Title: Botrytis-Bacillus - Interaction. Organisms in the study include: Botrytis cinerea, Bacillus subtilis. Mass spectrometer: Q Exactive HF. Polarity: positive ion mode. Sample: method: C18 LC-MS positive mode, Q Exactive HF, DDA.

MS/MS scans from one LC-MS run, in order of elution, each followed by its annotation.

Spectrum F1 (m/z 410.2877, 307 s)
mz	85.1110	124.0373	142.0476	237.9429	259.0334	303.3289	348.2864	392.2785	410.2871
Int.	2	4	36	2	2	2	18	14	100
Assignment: C21H41NNaO5+; most likely C21H41NO5 as [M+Na]+. No structure assigned.
Peak formulas, by exact mass: 410.2871 C21H41NNaO5+ precursor | 392.2785 C21H39NNaO4+ (H2O lost) | 142.0476 C4H9NNaO3+ | 124.0373 C4H7NNaO2+
Ranked candidates for C21H41NO5 [M+Na]+: CCCCCCCCCCCCCCC(O)CC(=O)NC(C(=O)O)C(C)O (in silico) 0.15 | none of these 0.85

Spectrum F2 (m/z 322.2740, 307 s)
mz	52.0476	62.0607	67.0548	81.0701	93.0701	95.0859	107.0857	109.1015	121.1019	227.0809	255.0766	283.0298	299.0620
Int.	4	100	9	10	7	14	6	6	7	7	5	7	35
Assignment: N-acylethanolamine; NAE 18:3; C20H35NO2; [M+H]+. Double-bond position and branching are not determined.
Peak formulas, by exact mass: 121.1019 C9H13+ | 109.1015 C8H13+ | 107.0857 C8H11+ | 95.0859 C7H11+ | 93.0701 C7H9+ | 81.0701 C6H9+ | 67.0548 C5H7+ | 62.0607 C2H8NO+

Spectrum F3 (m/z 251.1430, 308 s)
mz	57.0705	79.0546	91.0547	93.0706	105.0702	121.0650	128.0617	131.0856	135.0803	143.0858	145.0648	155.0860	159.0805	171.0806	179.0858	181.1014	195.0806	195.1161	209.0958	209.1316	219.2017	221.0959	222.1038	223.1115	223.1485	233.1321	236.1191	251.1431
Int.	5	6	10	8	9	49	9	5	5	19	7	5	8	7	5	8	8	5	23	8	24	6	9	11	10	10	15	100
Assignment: Composition C18H19O+; not identified further.
Peak formulas, by exact mass: 251.1431 C18H19O+ precursor | 236.1191 C17H16O+• | 233.1321 C18H17+ (H2O lost) | 223.1485 C17H19+ (CO lost) | 223.1115 C16H15O+ (C2H4 lost) | 222.1038 C16H14O+• | 221.0959 C16H13O+ (C2H6 lost) | 209.0958 C15H13O+ (C3H6 lost) | 195.0806 C14H11O+ (C4H8 lost) | 181.1014 C14H13+ (C4H6O lost) | 179.0858 C14H11+ (C4H8O lost) | 171.0806 C12H11O+ (C6H8 lost) | 159.0805 C11H11O+ (C7H8 lost) | 155.0860 C12H11+ (C6H8O lost) | 145.0648 C10H9O+ | 143.0858 C11H11+ | 135.0803 C9H11O+ | 131.0856 C10H11+ | 128.0617 C10H8+• | 121.0650 C8H9O+ | 105.0702 C8H9+ | 93.0706 C7H9+ | 91.0547 C7H7+ | 79.0546 C6H7+ | 57.0705 C4H9+

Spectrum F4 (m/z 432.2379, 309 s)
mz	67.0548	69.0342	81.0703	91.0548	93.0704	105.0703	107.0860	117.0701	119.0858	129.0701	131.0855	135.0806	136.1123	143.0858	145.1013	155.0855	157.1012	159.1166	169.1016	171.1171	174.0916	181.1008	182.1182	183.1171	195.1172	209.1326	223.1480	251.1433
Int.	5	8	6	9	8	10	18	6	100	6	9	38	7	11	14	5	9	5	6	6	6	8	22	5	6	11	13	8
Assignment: Composition C24H34NO6+; not identified further.
Peak formulas, by exact mass: 251.1433 C18H19O+ | 223.1480 C17H19+ | 209.1326 C16H17+ | 195.1172 C15H15+ | 183.1171 C14H15+ | 182.1182 C10H16NO2+ | 181.1008 C14H13+ | 174.0916 C11H12NO+ | 171.1171 C13H15+ | 169.1016 C13H13+ | 159.1166 C12H15+ | 157.1012 C12H13+ | 155.0855 C12H11+ | 145.1013 C11H13+ | 143.0858 C11H11+ | 136.1123 C9H14N+ | 135.0806 C9H11O+ | 131.0855 C10H11+ | 129.0701 C10H9+ | 119.0858 C9H11+ | 117.0701 C9H9+ | 107.0860 C8H11+ | 105.0703 C8H9+ | 93.0704 C7H9+ | 91.0548 C7H7+ | 81.0703 C6H9+ | 69.0342 C4H5O+ | 67.0548 C5H7+

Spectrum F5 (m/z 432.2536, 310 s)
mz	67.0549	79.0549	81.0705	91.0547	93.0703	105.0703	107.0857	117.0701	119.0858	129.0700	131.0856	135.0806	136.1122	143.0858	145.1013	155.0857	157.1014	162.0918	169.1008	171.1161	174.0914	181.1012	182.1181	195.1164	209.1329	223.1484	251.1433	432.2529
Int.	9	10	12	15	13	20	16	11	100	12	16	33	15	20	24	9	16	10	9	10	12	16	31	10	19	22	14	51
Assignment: Composition C28H34NO3+; not identified further.
Peak formulas, by exact mass: 432.2529 C28H34NO3+ precursor | 251.1433 C18H19O+ | 223.1484 C17H19+ | 209.1329 C16H17+ | 195.1164 C15H15+ | 182.1181 C10H16NO2+ | 181.1012 C14H13+ | 174.0914 C11H12NO+ | 169.1008 C13H13+ | 162.0918 C10H12NO+ | 157.1014 C12H13+ | 155.0857 C12H11+ | 145.1013 C11H13+ | 143.0858 C11H11+ | 136.1122 C9H14N+ | 135.0806 C9H11O+ | 131.0856 C10H11+ | 129.0700 C10H9+ | 119.0858 C9H11+ | 117.0701 C9H9+ | 107.0857 C8H11+ | 105.0703 C8H9+ | 93.0703 C7H9+ | 91.0547 C7H7+ | 81.0705 C6H9+ | 79.0549 C6H7+ | 67.0549 C5H7+
